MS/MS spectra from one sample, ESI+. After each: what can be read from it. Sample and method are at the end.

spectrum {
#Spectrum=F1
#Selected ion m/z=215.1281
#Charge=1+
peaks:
215.127,0.640 "C11H19O4+ (precursor)"
179.107,0.093 "C11H15O2+ loss of 2 H2O"
147.065,0.542 "C6H11O4+ loss of C5H8"
141.055,0.091 "C7H9O3+ loss of C4H10O"
129.055,0.865 "C6H9O3+ loss of C5H10O"
123.080,0.286
111.044,0.989 "C6H7O2+"
101.060,1.000 "C5H9O2+"
97.065,0.139 "C6H9O+"
83.049,0.269 "C5H7O+"
}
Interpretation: The ion is C11H19O4+. Estimated probability 1.00. RT = 449 s

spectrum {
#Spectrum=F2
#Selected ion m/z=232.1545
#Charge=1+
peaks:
215.128,1.000 "C11H19O4+ loss of NH3"
197.117,0.090 "C11H17O3+ loss of H2O + NH3"
179.107,0.051 "C11H15O2+ loss of 2 H2O + NH3"
147.065,0.348 "C6H11O4+ loss of C5H11N"
129.055,0.425 "C6H9O3+"
111.044,0.390 "C6H7O2+"
101.060,0.260 "C5H9O2+"
97.065,0.053 "C6H9O+"
83.049,0.044 "C5H7O+"
}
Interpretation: The ion is C11H22NO4+. Estimated probability 1.00. RT = 449 s

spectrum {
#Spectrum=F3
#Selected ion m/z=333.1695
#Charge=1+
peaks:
333.168,1.000 "C19H25O5+ (precursor)"
315.196,0.127
315.159,0.332 "C19H23O4+ loss of H2O"
287.164,0.203 "C18H23O3+ loss of CH2O2"
269.154,0.173 "C18H21O2+ loss of CH2O2 + H2O"
227.143,0.103 "C16H19O+"
187.112,0.111 "C13H15O+"
171.117,0.113 "C13H15+"
135.081,0.123 "C9H11O+"
105.070,0.103 "C8H9+"
}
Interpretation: The ion is C19H25O5+. Estimated probability 1.00. RT = 453 s

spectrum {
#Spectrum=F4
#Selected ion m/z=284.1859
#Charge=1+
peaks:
267.159,0.169 "C15H23O4+ loss of NH3"
249.148,0.130 "C15H21O3+ loss of H2O + NH3"
248.136,0.070
221.154,0.062 "C14H21O2+ loss of CH5NO2"
163.075,0.308
155.107,1.000 "C9H15O2+"
113.096,0.347 "C7H13O+"
105.034,0.087 "C7H5O+"
97.065,0.170 "C6H9O+"
95.085,0.095 "C7H11+"
}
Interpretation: The ion is C15H26NO4+. Estimated probability 1.00. RT = 454 s

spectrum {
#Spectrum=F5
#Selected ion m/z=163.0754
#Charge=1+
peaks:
163.075,0.271 "C10H11O2+ (precursor)"
145.101,0.040
105.034,1.000 "C7H5O+ loss of C3H6O"
}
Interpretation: The ion is C10H11O2+. Estimated probability 1.00. RT = 456 s

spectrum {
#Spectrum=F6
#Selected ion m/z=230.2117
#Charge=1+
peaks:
212.201,0.292 "C13H26NO+ loss of H2O"
195.174,0.564 "C13H23O+ loss of H2O + NH3"
177.164,1.000 "C13H21+ loss of 2 H2O + NH3"
135.117,0.338 "C10H15+ loss of C3H13NO2"
121.101,0.504 "C9H13+"
107.086,0.265 "C8H11+"
97.101,0.531 "C7H13+"
95.086,0.463 "C7H11+"
83.086,0.389 "C6H11+"
81.070,0.279 "C6H9+"
}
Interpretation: The ion is C13H28NO2+. Likely class: Fatty Acyls. Estimated probability 0.99. RT = 456 s

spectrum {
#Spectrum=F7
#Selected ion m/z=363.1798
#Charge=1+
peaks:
363.178,1.000 "C20H27O6+ (precursor)"
346.171,0.087
345.171,0.267 "C20H25O5+ loss of H2O"
327.159,0.150 "C20H23O4+ loss of 2 H2O"
317.175,0.159 "C19H25O4+ loss of CH2O2"
299.164,0.161 "C19H23O3+ loss of CH2O2 + H2O"
271.169,0.094 "C18H23O2+ loss of C2H4O4"
119.086,0.090 "C9H11+"
109.101,0.094 "C8H13+"
107.085,0.104 "C8H11+"
}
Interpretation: Likely formula C20H26O6 ([M+H]+, ion C20H27O6+). Estimated probability 0.83. RT = 457 s

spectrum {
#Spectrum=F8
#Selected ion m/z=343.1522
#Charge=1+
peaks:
343.152,1.000 "C18H24NaO5+ (precursor)"
325.179,0.030
325.142,0.209 "C18H22NaO4+ loss of H2O"
281.151,0.051 "C17H22NaO2+ loss of CH2O3"
123.080,0.029
123.042,0.056 "C5H8NaO2+"
119.085,0.029 "C9H11+"
107.086,0.029 "C8H11+"
97.065,0.037 "C6H9O+"
95.086,0.032 "C7H11+"
}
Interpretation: Likely formula C18H24O5 ([M+Na]+, ion C18H24NaO5+). Estimated probability 0.92. RT = 457 s

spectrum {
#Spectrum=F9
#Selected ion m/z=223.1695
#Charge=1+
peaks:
205.122,0.202
163.148,0.130 "C12H19+ loss of C2H4O2"
163.112,0.515 "C11H15O+ loss of C3H8O"
159.117,0.167 "C12H15+ loss of C2H8O2"
135.080,0.111 "C9H11O+ loss of C5H12O"
119.086,0.121 "C9H11+"
109.101,1.000 "C8H13+"
107.086,0.158 "C8H11+"
99.044,0.107 "C5H7O2+"
97.065,0.206 "C6H9O+"
}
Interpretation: The ion is C14H23O2+. Estimated probability 1.00. RT = 459 s

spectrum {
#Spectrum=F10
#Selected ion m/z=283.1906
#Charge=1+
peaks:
265.180,1.000 "C16H25O3+ loss of H2O"
247.170,0.413 "C16H23O2+ loss of 2 H2O"
219.175,0.427 "C15H23O+ loss of CH2O2 + H2O"
209.079,0.059
205.159,0.372 "C14H21O+ loss of C2H6O3"
201.164,0.081 "C15H21+ loss of CH6O4"
191.107,0.067
159.117,0.093
145.101,0.096 "C11H13+"
123.080,0.067
}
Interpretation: Likely formula C16H26O4 ([M+H]+, ion C16H27O4+). Estimated probability 0.98. RT = 460 s

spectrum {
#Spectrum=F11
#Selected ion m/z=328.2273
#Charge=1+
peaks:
328.227,1.000 "C21H30NO2+ (precursor)"
310.216,0.079 "C21H28NO+ loss of H2O"
293.175,0.070
293.138,0.047
275.164,0.052
246.186,0.054 "C16H24NO+ loss of C5H6O"
220.170,0.159 "C14H22NO+"
135.080,0.062 "C9H11O+"
110.060,0.138 "C6H8NO+"
95.049,0.258 "C6H7O+"
}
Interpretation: The ion is C21H30NO2+. Estimated probability 0.91. RT = 461 s

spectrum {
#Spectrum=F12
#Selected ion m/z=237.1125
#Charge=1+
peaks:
237.112,1.000 "C13H17O4+ (precursor)"
219.138,0.162
205.086,0.348 "C12H13O3+ loss of CH4O"
187.075,0.630 "C12H11O2+ loss of CH6O2"
177.091,0.704 "C11H13O2+ loss of C2H4O2"
163.075,0.134 "C10H11O2+ loss of C3H6O2"
159.081,0.685 "C11H11O+ loss of C2H6O3"
149.096,0.230 "C10H13O+ loss of C3H4O3"
131.086,0.335 "C10H11+"
125.060,0.143 "C7H9O2+"
}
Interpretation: The ion is C13H17O4+. Estimated probability 1.00. RT = 462 s

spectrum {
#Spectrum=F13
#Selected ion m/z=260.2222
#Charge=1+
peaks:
260.220,0.322 "C14H30NO3+ (precursor)"
199.169,0.630 "C12H23O2+ loss of C2H7NO"
106.086,0.195 "C4H12NO2+"
95.086,0.046 "C7H11+"
88.076,1.000 "C4H10NO+"
}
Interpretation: Likely formula C14H29NO3 ([M+H]+, ion C14H30NO3+). Likely class: Fatty Acyls. Estimated probability 0.95. RT = 467 s.
Ranked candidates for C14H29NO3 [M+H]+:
0.37 N,N-bis(2-hydroxyethyl)decanamide, CCCCCCCCCC(=O)N(CCO)CCO
0.08 2-(2-hydroxyethylamino)ethyl decanoate, CCCCCCCCCC(=O)OCCNCCO
0.55 none of these

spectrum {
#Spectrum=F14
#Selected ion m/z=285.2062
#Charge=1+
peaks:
151.112,0.432 "C10H15O+"
145.086,0.293 "C7H13O3+"
133.101,0.209 "C10H13+"
127.112,1.000 "C8H15O+"
123.117,0.117 "C9H15+"
109.101,0.118 "C8H13+"
107.086,0.669 "C8H11+"
99.081,0.175 "C6H11O+"
93.070,0.212 "C7H9+"
81.070,0.197 "C6H9+"
}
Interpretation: The ion is C16H29O4+. Estimated probability 0.99. RT = 467 s

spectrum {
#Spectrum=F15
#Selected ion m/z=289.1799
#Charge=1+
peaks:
289.179,1.000 "C18H25O3+ (precursor)"
271.169,0.637 "C18H23O2+ loss of H2O"
213.128,0.458 "C15H17O+ loss of C3H8O2"
187.112,0.491 "C13H15O+"
159.117,0.328 "C12H15+"
155.107,0.559 "C9H15O2+"
119.086,0.428 "C9H11+"
113.071,0.319
95.086,0.502 "C7H11+"
90.977,0.413
}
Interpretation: The ion is C18H25O3+. Estimated probability 1.00. RT = 468 s

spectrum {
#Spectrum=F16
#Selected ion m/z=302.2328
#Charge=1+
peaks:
215.165,0.445 "C12H23O3+ loss of C4H9NO"
151.112,1.000 "C10H15O+"
145.086,0.669 "C7H13O3+"
135.102,0.514 "C6H15O3+"
133.101,0.220 "C10H13+"
127.112,0.832 "C8H15O+"
107.086,0.912 "C8H11+"
99.081,0.267 "C6H11O+"
93.070,0.173 "C7H9+"
81.070,0.786 "C6H9+"
}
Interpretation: The ion is C16H32NO4+. Estimated probability 0.95. RT = 468 s

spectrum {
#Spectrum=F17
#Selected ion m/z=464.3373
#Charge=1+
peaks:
464.339,1.000 "C27H46NO5+ (precursor)"
446.330,0.072
142.123,0.156 "C8H16NO+"
121.102,0.066 "C9H13+"
113.060,0.069 "C6H9O2+"
99.044,0.086 "C5H7O2+"
98.097,0.745 "C6H12N+"
97.065,0.107 "C6H9O+"
95.086,0.056 "C7H11+"
81.070,0.057 "C6H9+"
}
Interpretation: Likely formula C27H45NO5 ([M+H]+, ion C27H46NO5+). Estimated probability 0.85. RT = 469 s

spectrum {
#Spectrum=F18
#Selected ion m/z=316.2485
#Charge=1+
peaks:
202.180,1.000 "C11H24NO2+"
185.154,0.095 "C11H21O2+"
184.170,0.244 "C11H22NO+"
182.154,0.099 "C11H20NO+"
167.143,0.288 "C11H19O+"
149.133,0.283 "C11H17+"
147.117,0.075 "C11H15+"
95.086,0.088 "C7H11+"
85.065,0.084 "C5H9O+"
81.070,0.106 "C6H9+"
}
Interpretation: The ion is C17H34NO4+. Estimated probability 0.94. RT = 469 s

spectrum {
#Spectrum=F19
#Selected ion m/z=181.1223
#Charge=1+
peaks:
181.122,1.000 "C11H17O2+ (precursor)"
163.112,0.175 "C11H15O+ loss of H2O"
145.101,0.046 "C11H13+ loss of 2 H2O"
139.075,0.040 "C8H11O2+ loss of C3H6"
135.117,0.205 "C10H15+ loss of CH2O2"
123.080,0.069
121.101,0.066 "C9H13+ loss of C2H4O2"
107.086,0.098 "C8H11+ loss of C3H6O2"
95.086,0.054 "C7H11+ loss of C4H6O2"
93.070,0.034 "C7H9+ loss of C4H8O2"
}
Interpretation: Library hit: Dihydroactinidiolide; C11H16O2; [M+H]+; CC1(C)CCCC2(C)OC(=O)C=C12. (Organoheterocyclic compounds / Benzofurans). RT = 472 s

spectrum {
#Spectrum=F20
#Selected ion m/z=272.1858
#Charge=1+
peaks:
237.149,0.177 "C14H21O3+ loss of H2O + NH3"
219.138,0.254 "C14H19O2+ loss of 2 H2O + NH3"
179.107,0.196 "C11H15O2+ loss of C3H11NO2"
177.128,0.309 "C12H17O+ loss of C2H9NO3"
137.096,0.806 "C9H13O+"
113.060,0.310 "C6H9O2+"
109.101,0.371 "C8H13+"
99.044,1.000 "C5H7O2+"
95.086,0.254 "C7H11+"
85.065,0.296 "C5H9O+"
}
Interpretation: The ion is C14H26NO4+. Estimated probability 1.00. RT = 472 s

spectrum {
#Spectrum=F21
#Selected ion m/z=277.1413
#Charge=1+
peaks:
277.142,1.000 "C14H22NaO4+ (precursor)"
259.171,0.048
259.134,0.068
231.139,0.052
230.957,0.051
213.128,0.042
212.946,0.045
185.133,0.041 "C14H17+ loss of H5NaO4"
171.117,0.070 "C13H15+"
107.086,0.039 "C8H11+"
}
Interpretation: Likely formula C14H22O4 ([M+Na]+, ion C14H22NaO4+). Another ion of the same compound would help confirm this. Estimated probability 0.93. RT = 473 s

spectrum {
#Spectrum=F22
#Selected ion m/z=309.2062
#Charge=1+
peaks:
155.107,1.000 "C9H15O2+"
113.096,0.455 "C7H13O+"
97.065,0.210 "C6H9O+"
95.086,0.116 "C7H11+"
}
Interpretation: The ion is C18H29O4+. Estimated probability 0.99. RT = 473 s

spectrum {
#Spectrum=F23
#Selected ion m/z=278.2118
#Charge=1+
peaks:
278.212,1.000 "C17H28NO2+ (precursor)"
236.201,0.241 "C15H26NO+ loss of C2H2O"
219.175,0.133 "C15H23O+ loss of C2H5NO"
201.164,0.252 "C15H21+ loss of C2H7NO2"
159.117,0.091 "C12H15+"
125.060,0.150 "C7H9O2+"
115.075,0.515 "C6H11O2+"
101.060,0.105 "C5H9O2+"
97.065,0.585 "C6H9O+"
95.085,0.092 "C7H11+"
}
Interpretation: The ion is C17H28NO2+. Estimated probability 0.93. RT = 475 s.
Ranked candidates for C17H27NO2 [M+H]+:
0.14 CC(=O)NC1CCC(C)=CCC(C)(C)C=CC(=O)C1C
0.04 CC(=O)NC1C(C(C)C)CCC(C)C12C=C(C)C(=O)C2 (in silico)
0.82 none of these

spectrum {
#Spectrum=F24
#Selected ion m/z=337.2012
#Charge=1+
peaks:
337.201,1.000 "C19H29O5+ (precursor)"
319.190,0.150 "C19H27O4+ loss of H2O"
319.154,0.113
235.133,0.729 "C14H19O3+"
207.138,0.141 "C13H19O2+"
189.128,0.127 "C13H17O+"
151.075,0.344 "C9H11O2+"
123.080,0.104
121.101,0.105 "C9H13+"
97.029,0.184 "C5H5O2+"
}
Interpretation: The ion is C19H29O5+. Estimated probability 1.00. RT = 476 s

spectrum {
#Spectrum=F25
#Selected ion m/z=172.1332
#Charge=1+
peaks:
155.107,0.114 "C9H15O2+ loss of NH3"
137.096,0.058 "C9H13O+ loss of H2O + NH3"
119.086,0.071 "C9H11+ loss of 2 H2O + NH3"
109.101,1.000 "C8H13+ loss of CH5NO2"
95.086,0.064 "C7H11+ loss of C2H7NO2"
83.086,0.048 "C6H11+ loss of C3H7NO2"
81.070,0.051 "C6H9+ loss of C3H9NO2"
}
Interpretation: Likely formula C9H14O2 ([M+NH4]+, ion C9H18NO2+). Estimated probability 0.83. RT = 480 s

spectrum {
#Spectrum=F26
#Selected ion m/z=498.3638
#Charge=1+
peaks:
447.349,0.070
233.176,0.071 "C12H25O4+"
231.159,0.073 "C12H23O4+"
175.133,0.444 "C9H19O3+"
117.091,1.000 "C6H13O2+"
115.075,0.946 "C6H11O2+"
109.065,0.062 "C7H9O+"
99.081,0.069 "C6H11O+"
99.044,0.059 "C5H7O2+"
97.065,0.259 "C6H9O+"
}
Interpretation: Likely formula C24H48O9 ([M+NH4]+, ion C24H52NO9+). Estimated probability 0.90. RT = 482 s

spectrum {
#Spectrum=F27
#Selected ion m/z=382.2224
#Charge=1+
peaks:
365.196,0.522 "C20H29O6+ loss of NH3"
347.185,1.000 "C20H27O5+ loss of H2O + NH3"
319.190,0.206 "C19H27O4+ loss of CH5NO2"
301.180,0.244 "C19H25O3+ loss of CH7NO3"
291.195,0.194 "C18H27O3+ loss of C2H5NO3"
283.170,0.086 "C19H23O2+ loss of CH9NO4"
273.185,0.200 "C18H25O2+"
195.138,0.091 "C12H19O2+"
147.117,0.095 "C11H15+"
139.075,0.080 "C8H11O2+"
}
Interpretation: Likely formula C20H28O6 ([M+NH4]+, ion C20H32NO6+). Estimated probability 0.99. RT = 484 s

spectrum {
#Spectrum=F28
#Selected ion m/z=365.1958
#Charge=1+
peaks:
365.194,0.925 "C20H29O6+ (precursor)"
347.185,1.000 "C20H27O5+ loss of H2O"
329.176,0.238 "C20H25O4+ loss of 2 H2O"
319.189,0.344
301.180,0.553 "C19H25O3+ loss of CH2O2 + H2O"
291.196,0.392 "C18H27O3+ loss of C2H2O3"
283.170,0.283 "C19H23O2+ loss of CH6O4"
273.186,0.475 "C18H25O2+ loss of C2H4O4"
147.117,0.327 "C11H15+"
125.060,0.235 "C7H9O2+"
}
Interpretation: The ion is C20H29O6+. Estimated probability 1.00. RT = 484 s

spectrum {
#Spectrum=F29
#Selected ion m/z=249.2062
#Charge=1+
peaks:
231.138,0.332
203.143,0.246
173.154,0.520 "C10H21O2+ loss of C3H8O2"
173.097,0.202
145.101,0.197
122.109,0.360
117.091,0.587 "C6H13O2+"
115.112,1.000 "C7H15O+"
107.086,0.321 "C8H11+"
93.070,0.207 "C7H9+"
}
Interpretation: Likely formula C13H28O4 ([M+H]+, ion C13H29O4+). Likely class: Organooxygen compounds. Estimated probability 0.95. RT = 484 s

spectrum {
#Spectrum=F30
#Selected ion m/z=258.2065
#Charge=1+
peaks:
240.196,1.000 "C14H26NO2+ loss of H2O"
222.185,0.047 "C14H24NO+ loss of 2 H2O"
195.174,0.050 "C13H23O+ loss of CH5NO2"
194.191,0.256 "C13H24N+ loss of CH2O2 + H2O"
177.164,0.105 "C13H21+ loss of CH7NO3"
121.101,0.088 "C9H13+"
107.086,0.051 "C8H11+"
95.086,0.112 "C7H11+"
83.086,0.046 "C6H11+"
81.070,0.066 "C6H9+"
}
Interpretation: Likely formula C14H27NO3 ([M+H]+, ion C14H28NO3+). Likely class: Fatty Acyls. Estimated probability 1.00. RT = 487 s.
Ranked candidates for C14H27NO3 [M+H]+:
0.12 14-amino-14-oxotetradecanoic acid, NC(=O)CCCCCCCCCCCCC(=O)O (in silico)
0.06 14-amino-7-oxotetradecanoic acid, NCCCCCCCC(=O)CCCCCC(=O)O
0.82 none of these

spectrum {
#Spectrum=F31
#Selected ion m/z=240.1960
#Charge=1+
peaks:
240.196,0.435 "C14H26NO2+ (precursor)"
223.169,1.000 "C14H23O2+ loss of NH3"
205.159,0.213 "C14H21O+ loss of H2O + NH3"
194.190,0.228 "C13H24N+ loss of CH2O2"
187.148,0.148 "C14H19+ loss of 2 H2O + NH3"
177.164,0.154 "C13H21+ loss of CH5NO2"
165.128,0.869 "C11H17O+ loss of C3H9NO"
163.149,0.269 "C12H19+ loss of C2H7NO2"
121.101,0.184 "C9H13+"
95.086,0.231 "C7H11+"
}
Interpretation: The ion is C14H26NO2+. Estimated probability 0.99. RT = 489 s

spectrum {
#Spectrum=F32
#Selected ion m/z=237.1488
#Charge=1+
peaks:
237.148,0.409 "C14H21O3+ (precursor)"
205.122,0.880 "C13H17O2+ loss of CH4O"
179.107,0.310 "C11H15O2+ loss of C3H6O"
177.127,1.000 "C12H17O+ loss of C2H4O2"
159.117,0.140 "C12H15+ loss of C2H6O3"
137.096,0.147 "C9H13O+"
121.065,0.170 "C8H9O+"
119.085,0.126 "C9H11+"
109.101,0.334 "C8H13+"
99.044,0.486 "C5H7O2+"
}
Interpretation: Likely formula C14H20O3 ([M+H]+, ion C14H21O3+). Estimated probability 0.89. RT = 490 s

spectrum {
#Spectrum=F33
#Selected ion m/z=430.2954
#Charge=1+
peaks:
430.295,1.000 "C26H40NO4+ (precursor)"
121.065,0.109 "C8H9O+"
112.076,0.816 "C6H10NO+"
109.101,0.096 "C8H13+"
109.065,0.167 "C7H9O+"
107.086,0.114 "C8H11+"
96.081,0.872 "C6H10N+"
95.049,0.175 "C6H7O+"
93.070,0.126 "C7H9+"
81.034,0.101 "C5H5O+"
}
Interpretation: The ion is C26H40NO4+. Estimated probability 1.00. RT = 491 s

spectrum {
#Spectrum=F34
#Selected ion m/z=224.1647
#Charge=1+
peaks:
224.165,1.000 "C13H22NO2+ (precursor)"
206.154,0.790 "C13H20NO+ loss of H2O"
178.123,0.050 "C11H16NO+ loss of C2H6O"
164.107,0.259 "C10H14NO+ loss of C3H8O"
163.099,0.036
152.107,0.052 "C9H14NO+ loss of C4H8O"
150.092,0.035 "C9H12NO+ loss of C4H10O"
}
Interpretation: Likely formula C13H21NO2 ([M+H]+, ion C13H22NO2+). Estimated probability 0.86. RT = 493 s

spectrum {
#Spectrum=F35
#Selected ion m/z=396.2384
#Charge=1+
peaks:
361.202,0.160 "C21H29O5+ loss of H2O + NH3"
233.154,1.000 "C15H21O2+"
215.143,0.397 "C15H19O+"
187.148,0.260 "C14H19+"
165.092,0.272 "C10H13O2+"
107.086,0.159 "C8H11+"
97.065,0.147 "C6H9O+"
95.086,0.159 "C7H11+"
95.049,0.145 "C6H7O+"
83.049,0.344 "C5H7O+"
}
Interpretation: The ion is C21H34NO6+. Another ion of the same compound would help confirm this. Estimated probability 0.90. RT = 494 s

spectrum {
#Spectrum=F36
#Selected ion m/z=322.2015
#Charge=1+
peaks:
322.202,0.158 "C18H28NO4+ (precursor)"
305.175,0.256 "C18H25O4+ loss of NH3"
287.164,1.000 "C18H23O3+ loss of H2O + NH3"
269.154,0.054 "C18H21O2+ loss of 2 H2O + NH3"
227.143,0.075 "C16H19O+ loss of C2H9NO3"
189.127,0.044 "C13H17O+"
187.112,0.061 "C13H15O+"
119.086,0.086 "C9H11+"
99.044,0.054
83.049,0.053
}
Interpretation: Level 3: related to the [M+NH4]+ ion of Psilostachyin B, C=C1C(=O)OC2C1CCC(C)=C1CCC(=O)OC12C, with +C3H6 (+42.0470 Da). Formula C18H24O4, [M+NH4]+. The scaffold is a hypothesis. RT = 511 s

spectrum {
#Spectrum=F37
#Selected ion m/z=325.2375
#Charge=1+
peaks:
289.216,1.000 "C19H29O2+ loss of 2 H2O"
271.206,0.869 "C19H27O+ loss of 3 H2O"
259.206,0.919 "C18H27O+ loss of CH6O3"
187.148,0.465
185.132,0.539
173.133,0.546 "C13H17+"
161.133,0.616 "C12H17+"
159.117,0.588 "C12H15+"
119.086,0.432 "C9H11+"
105.070,0.476 "C8H9+"
}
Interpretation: The ion is C19H33O4+. Estimated probability 0.99. RT = 512 s

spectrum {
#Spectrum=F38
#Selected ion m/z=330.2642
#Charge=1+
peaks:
289.142,0.155
216.196,1.000 "C12H26NO2+"
198.185,0.221 "C12H24NO+"
196.170,0.173 "C12H22NO+"
181.159,0.244 "C12H21O+"
163.148,0.259 "C12H19+"
111.117,0.180 "C8H15+"
109.101,0.239 "C8H13+"
95.085,0.214 "C7H11+"
81.070,0.182 "C6H9+"
}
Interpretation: The ion is C18H36NO4+. Estimated probability 1.00. RT = 515 s

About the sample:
Source given for the study: environmental samples
Instrument: Q Exactive
Study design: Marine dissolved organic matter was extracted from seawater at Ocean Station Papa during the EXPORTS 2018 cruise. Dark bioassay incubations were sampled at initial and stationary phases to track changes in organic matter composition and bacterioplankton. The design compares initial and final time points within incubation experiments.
Sample metadata: time: initial; material: seawater dissolved organic matter extract; setting: dark incubation experiment; extract: PPL solid-phase extraction, methanol eluate
Dataset: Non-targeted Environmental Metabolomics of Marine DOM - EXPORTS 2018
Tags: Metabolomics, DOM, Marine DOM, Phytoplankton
